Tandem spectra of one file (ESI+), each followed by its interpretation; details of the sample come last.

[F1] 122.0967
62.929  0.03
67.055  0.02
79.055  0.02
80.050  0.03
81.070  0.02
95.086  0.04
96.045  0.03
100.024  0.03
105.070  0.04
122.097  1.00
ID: The ion is C8H12N+. Estimated probability 0.99. Retention 0.5 min.
Peak assignments: 122.097 precursor; 105.070 C8H9+; 95.086 C7H11+; 81.070 C6H9+; 80.050 C5H6N+; 79.055 C6H7+; 67.055 C5H7+

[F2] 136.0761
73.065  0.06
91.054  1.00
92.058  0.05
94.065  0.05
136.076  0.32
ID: The ion is C8H10NO+. Estimated probability 0.99. Retention 1.9 min.
Peak assignments: 136.076 precursor; 94.065 C6H8N+; 91.054 C7H7+

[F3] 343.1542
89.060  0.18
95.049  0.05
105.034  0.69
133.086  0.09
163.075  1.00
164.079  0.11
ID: The ion is C20H23O5+. Estimated probability 1.00. Retention 2.0 min.
Peak assignments: 163.075 C10H11O2+; 105.034 C7H5O+; 95.049 C6H7O+

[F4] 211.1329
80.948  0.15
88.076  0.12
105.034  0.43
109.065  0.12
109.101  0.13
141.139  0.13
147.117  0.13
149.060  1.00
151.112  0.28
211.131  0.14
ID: Ion C12H19O3+, likely [M+H]+ of C12H18O3; structure open. Estimated probability 0.91. Retention 2.8 min.
Peak assignments: 211.131 precursor; 151.112 C10H15O+; 149.060 C9H9O2+; 147.117 C11H15+; 109.101 C8H13+; 109.065 C7H9O+; 105.034 C7H5O+

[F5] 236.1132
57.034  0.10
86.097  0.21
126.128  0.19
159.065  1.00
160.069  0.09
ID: The ion is C9H18NO6+. Estimated probability 1.00. Retention 2.9 min.
Peak assignments: 159.065 C7H11O4+; 57.034 C3H5O+

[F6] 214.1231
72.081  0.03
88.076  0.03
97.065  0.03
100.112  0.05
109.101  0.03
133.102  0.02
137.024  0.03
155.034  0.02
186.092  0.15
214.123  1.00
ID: The ion is C14H16NO+. Estimated probability 0.96. Retention 3.0 min.
Chance of each structure for C14H15NO [M+H]+: 0.17 7-methyl-2,3,4,10-tetrahydro-1H-acridin-9-one, Cc1ccc2[nH]c3c(c(=O)c2c1)CCCC3; 0.06 5-methyl-2,3,4,10-tetrahydro-1H-acridin-9-one, Cc1cccc2c(=O)c3c([nH]c12)CCCC3; 0.05 10-methyl-1,2,3,4-tetrahydroacridin-9-one, Cn1c2c(c(=O)c3ccccc31)CCCC2; 0.72 something else
Peak assignments: 214.123 precursor; 186.092 C12H12NO+; 133.102 C10H13+; 109.101 C8H13+; 97.065 C6H9O+; 88.076 C4H10NO+; 72.081 C4H10N+

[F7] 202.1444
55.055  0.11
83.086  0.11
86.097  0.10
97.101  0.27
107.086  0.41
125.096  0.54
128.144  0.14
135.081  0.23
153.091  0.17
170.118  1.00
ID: Ion C10H20NO3+, likely [M+H]+ of C10H19NO3; structure open. Estimated probability 0.96. Retention 3.1 min.
Chance of each structure for C10H19NO3 [M+H]+: 0.42 methyl 9-amino-9-oxononanoate, COC(=O)CCCCCCCC(N)=O; 0.03 10-amino-10-oxodecanoic acid, NC(=O)CCCCCCCCC(=O)O; 0.03 8-amino-3,6-dimethyl-8-oxooctanoic acid, CC(CCC(C)CC(=O)O)CC(N)=O; 0.52 something else
Peak assignments: 170.118 C9H16NO2+; 153.091 C9H13O2+; 135.081 C9H11O+; 128.144 C8H18N+; 125.096 C8H13O+; 107.086 C8H11+; 97.101 C7H13+; 86.097 C5H12N+; 83.086 C6H11+; 55.055 C4H7+

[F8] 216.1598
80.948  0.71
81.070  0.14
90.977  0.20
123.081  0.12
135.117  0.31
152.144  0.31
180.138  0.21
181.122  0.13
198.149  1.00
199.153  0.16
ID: The ion is C11H22NO3+. Estimated probability 1.00. Retention 3.2 min.
Peak assignments: 198.149 C11H20NO2+; 181.122 C11H17O2+; 180.138 C11H18NO+; 152.144 C10H18N+; 135.117 C10H15+; 123.081 C8H11O+; 81.070 C6H9+

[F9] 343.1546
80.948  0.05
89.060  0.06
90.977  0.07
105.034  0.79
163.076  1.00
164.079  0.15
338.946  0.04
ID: The ion is C20H23O5+. Likely class: Benzene and substituted derivatives. Estimated probability 1.00. Retention 3.5 min.
Peak assignments: 163.076 C10H11O2+; 105.034 C7H5O+

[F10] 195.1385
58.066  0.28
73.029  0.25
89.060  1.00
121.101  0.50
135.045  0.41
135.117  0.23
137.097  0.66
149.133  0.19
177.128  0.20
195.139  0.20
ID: The ion is C12H19O2+. Estimated probability 1.00. Retention 3.6 min.
Peak assignments: 195.139 precursor; 177.128 C12H17O+; 149.133 C11H17+; 137.097 C9H13O+; 135.117 C10H15+; 121.101 C9H13+; 73.029 C3H5O2+

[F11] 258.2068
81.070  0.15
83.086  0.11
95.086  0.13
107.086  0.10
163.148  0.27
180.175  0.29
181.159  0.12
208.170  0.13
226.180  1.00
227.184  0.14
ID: The ion is C14H28NO3+. Likely class: Fatty Acyls. Estimated probability 1.00. Retention 4.5 min.
Peak assignments: 226.180 C13H24NO2+; 208.170 C13H22NO+; 181.159 C12H21O+; 180.175 C12H22N+; 163.148 C12H19+; 107.086 C8H11+; 95.086 C7H11+; 83.086 C6H11+; 81.070 C6H9+

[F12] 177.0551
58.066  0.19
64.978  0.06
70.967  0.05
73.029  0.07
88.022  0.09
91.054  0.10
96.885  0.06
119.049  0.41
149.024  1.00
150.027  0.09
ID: The ion is C10H9O3+. May be an in-source fragment. Estimated probability 0.96. Retention 4.5 min.
Peak assignments: 149.024 C8H5O3+; 119.049 C8H7O+; 91.054 C7H7+; 73.029 C3H5O2+

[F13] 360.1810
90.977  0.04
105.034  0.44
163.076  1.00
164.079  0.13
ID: The ion is C20H26NO5+. Another ion of the same compound would help confirm this. Estimated probability 0.97. Retention 4.7 min.
Peak assignments: 163.076 C10H11O2+; 105.034 C7H5O+

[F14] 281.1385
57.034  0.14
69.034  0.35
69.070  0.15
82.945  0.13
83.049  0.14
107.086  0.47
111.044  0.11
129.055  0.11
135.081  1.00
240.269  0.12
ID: The ion is C15H21O5+. Estimated probability 1.00. Retention 4.8 min.
Chance of each structure for C15H22O6 [M+H-H2O]+: 0.27 Cc1ccc(C2OC(CO)C(O)C(C(O)CO)O2)cc1C; 0.09 Cc1ccc(C2OCC(O)C(C(O)C(O)CO)O2)cc1C; 0.07 Cc1ccc(C2OCC(O)C(C(O)C(O)CO)O2)c(C)c1; 0.57 something else
Peak assignments: 135.081 C9H11O+; 129.055 C6H9O3+; 111.044 C6H7O2+; 107.086 C8H11+; 83.049 C5H7O+; 69.070 C5H9+; 69.034 C4H5O+; 57.034 C3H5O+

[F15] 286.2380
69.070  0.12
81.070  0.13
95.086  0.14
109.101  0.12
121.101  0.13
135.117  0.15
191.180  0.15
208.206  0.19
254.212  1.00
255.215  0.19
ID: Ion C16H32NO3+, likely [M+H]+ of C16H31NO3; structure open. Estimated probability 0.95. Retention 5.1 min.
Peak assignments: 254.212 C15H28NO2+; 208.206 C14H26N+; 191.180 C14H23+; 135.117 C10H15+; 121.101 C9H13+; 109.101 C8H13+; 95.086 C7H11+; 81.070 C6H9+; 69.070 C5H9+

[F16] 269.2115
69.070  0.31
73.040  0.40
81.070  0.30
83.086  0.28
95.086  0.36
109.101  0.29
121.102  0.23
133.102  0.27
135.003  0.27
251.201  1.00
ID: The ion is C16H29O3+. Estimated probability 0.99. Retention 5.1 min.
Chance of each structure for C16H28O3 [M+H]+: 0.06 oxacycloheptadecane-2,14-dione, O=C1CCCCCCCCCCCC(=O)OCCC1; 0.06 oxacycloheptadecane-2,13-dione, O=C1CCCCCCCCCCC(=O)OCCCC1; 0.03 oxacycloheptadecane-2,9-dione, O=C1CCCCCCCCOC(=O)CCCCCC1; 0.85 something else
Peak assignments: 251.201 C16H27O2+; 133.102 C10H13+; 121.102 C9H13+; 109.101 C8H13+; 95.086 C7H11+; 83.086 C6H11+; 81.070 C6H9+; 69.070 C5H9+

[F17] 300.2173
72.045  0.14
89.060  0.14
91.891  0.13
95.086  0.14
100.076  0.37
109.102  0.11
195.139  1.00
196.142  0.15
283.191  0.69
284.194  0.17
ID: The ion is C16H30NO4+. Estimated probability 1.00. Retention 5.2 min.
Peak assignments: 283.191 C16H27O4+; 195.139 C12H19O2+; 109.102 C8H13+; 95.086 C7H11+

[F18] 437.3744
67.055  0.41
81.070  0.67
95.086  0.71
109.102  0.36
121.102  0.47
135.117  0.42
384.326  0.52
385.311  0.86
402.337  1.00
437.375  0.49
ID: Level 4: C26H48N2O3 | [M+H]+. Retention 5.4 min.
Peak assignments: 437.375 precursor; 402.337 C26H44NO2+; 384.326 C26H42NO+; 135.117 C10H15+; 121.102 C9H13+; 109.102 C8H13+; 95.086 C7H11+; 81.070 C6H9+; 67.055 C5H7+

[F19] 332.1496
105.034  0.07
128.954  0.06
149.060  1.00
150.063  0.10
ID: C18H18O5, seen as [M+NH4]+; assigned to Diethylene glycol dibenzoate, O=C(OCCOCCOC(=O)c1ccccc1)c1ccccc1. Estimated probability 0.97. Retention 5.7 min.
Chance of each structure for C18H18O5 [M+NH4]+: 0.97 Diethylene glycol dibenzoate, O=C(OCCOCCOC(=O)c1ccccc1)c1ccccc1; 0.03 something else
Peak assignments: 149.060 C9H9O2+ (*CCOC(=O)c1ccccc1); 105.034 C7H5O+ benzoyl

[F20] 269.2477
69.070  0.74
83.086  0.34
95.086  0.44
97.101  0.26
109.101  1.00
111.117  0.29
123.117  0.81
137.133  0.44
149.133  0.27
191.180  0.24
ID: Ion C17H33O2+, likely [M+H]+ of C17H32O2; structure open. Estimated probability 0.86. Retention 5.7 min.
Chance of each structure for C17H32O2 [M+H]+: 0.16 CC(O)CC1C(C)(O)CCC2C(C)(C)CCCC21C; 0.84 something else
Peak assignments: 191.180 C14H23+; 137.133 C10H17+; 123.117 C9H15+; 111.117 C8H15+; 109.101 C8H13+; 97.101 C7H13+; 95.086 C7H11+; 83.086 C6H11+; 69.070 C5H9+

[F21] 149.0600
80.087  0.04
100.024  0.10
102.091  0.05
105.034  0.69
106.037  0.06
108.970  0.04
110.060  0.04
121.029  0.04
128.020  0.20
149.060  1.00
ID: The ion is C9H9O2+. Estimated probability 0.98. Retention 6.5 min.
Peak assignments: 149.060 precursor; 121.029 C7H5O2+; 105.034 C7H5O+

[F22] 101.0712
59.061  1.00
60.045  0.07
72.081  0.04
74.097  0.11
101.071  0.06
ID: Ion C4H9N2O+, likely [M+H]+ of C4H8N2O; structure open. Estimated probability 0.90. Retention 6.6 min.
Chance of each structure for C4H8N2O [M+H]+: 0.20 CC(=O)N(C)C=N (in silico); 0.80 something else
Peak assignments: 101.071 precursor; 60.045 C2H6NO+; 59.061 C2H7N2+

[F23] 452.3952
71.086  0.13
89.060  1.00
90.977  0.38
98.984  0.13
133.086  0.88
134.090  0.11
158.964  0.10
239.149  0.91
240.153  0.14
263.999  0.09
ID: Ion C24H54NO6+, likely [M+NH4]+ of C24H50O6; structure open. Estimated probability 0.91. Retention 6.8 min.
Chance of each structure for C24H50O6 [M+NH4]+: 0.44 CCCCCCCCCCCCCCOCCOCCOCCOCCOCCO; 0.56 something else
Peak assignments: 239.149 C10H23O6+; 71.086 C5H11+

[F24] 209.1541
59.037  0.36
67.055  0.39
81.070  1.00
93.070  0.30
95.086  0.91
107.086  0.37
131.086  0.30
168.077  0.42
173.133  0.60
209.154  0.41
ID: The ion is C13H21O2+. Estimated probability 1.00. Retention 6.9 min.
Peak assignments: 209.154 precursor; 173.133 C13H17+; 131.086 C10H11+; 107.086 C8H11+; 95.086 C7H11+; 93.070 C7H9+; 81.070 C6H9+; 67.055 C5H7+

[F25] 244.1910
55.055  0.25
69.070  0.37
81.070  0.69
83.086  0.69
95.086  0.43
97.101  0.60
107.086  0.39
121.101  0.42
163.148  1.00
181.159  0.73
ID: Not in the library, but it fragments like Brassylic acid (O=C(O)CCCCCCCCCCCC(=O)O) offset by -0.9840 = +HN -O. Likely C13H25NO3, observed as [M+H]+. Most simply O replaced by NH (such as acid to amide), position undetermined. Treat the relationship as a lead only. Retention 6.9 min.
Peak assignments: 181.159 C12H21O+; 163.148 C12H19+; 121.101 C9H13+; 107.086 C8H11+; 97.101 C7H13+; 95.086 C7H11+; 83.086 C6H11+; 81.070 C6H9+; 69.070 C5H9+; 55.055 C4H7+

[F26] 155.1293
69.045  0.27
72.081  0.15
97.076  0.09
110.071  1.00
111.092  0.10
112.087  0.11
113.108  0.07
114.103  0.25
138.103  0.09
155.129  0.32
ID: The ion is C7H15N4+. Estimated probability 1.00. Retention 7.4 min.
Peak assignments: 155.129 precursor; 138.103 C7H12N3+; 114.103 C5H12N3+; 113.108 C6H13N2+; 112.087 C5H10N3+; 111.092 C6H11N2+; 110.071 C5H8N3+; 97.076 C5H9N2+; 72.081 C4H10N+; 69.045 C3H5N2+

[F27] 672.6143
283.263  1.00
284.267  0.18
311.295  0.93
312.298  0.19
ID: Ion C40H82NO6+, likely [M+NH4]+ of C40H78O6; structure open. Estimated probability 0.97. Retention 7.8 min.
Chance of each structure for C40H78O6 [M+NH4]+: 0.45 2-[2-(2-hexadecanoyloxyethoxy)ethoxy]ethyl octadecanoate, CCCCCCCCCCCCCCCCCC(=O)OCCOCCOCCOC(=O)CCCCCCCCCCCCCCC; 0.04 CC(C)CCCCCCCCCCCCCCC(=O)OCCOCCOCCOC(=O)CCCCCCCCCCCCC(C)C (in silico); 0.51 something else
Peak assignments: 311.295 C20H39O2+; 283.263 C18H35O2+

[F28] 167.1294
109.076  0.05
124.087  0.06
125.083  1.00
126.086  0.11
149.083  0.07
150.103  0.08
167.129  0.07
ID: The ion is C8H15N4+. Estimated probability 1.00. Retention 8.1 min.
Peak assignments: 167.129 precursor; 150.103 C8H12N3+; 125.083 C5H9N4+; 124.087 C6H10N3+; 109.076 C6H9N2+

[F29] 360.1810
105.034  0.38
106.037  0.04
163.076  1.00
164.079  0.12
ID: The ion is C20H26NO5+. Another ion of the same compound would help confirm this. Estimated probability 0.93. Retention 8.8 min.
Peak assignments: 163.076 C10H11O2+; 105.034 C7H5O+

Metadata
Acquired on: Q Exactive
Run details: run type: blank
Dataset: U19 T1000 Serum Untargeted Metabolomics
Tags: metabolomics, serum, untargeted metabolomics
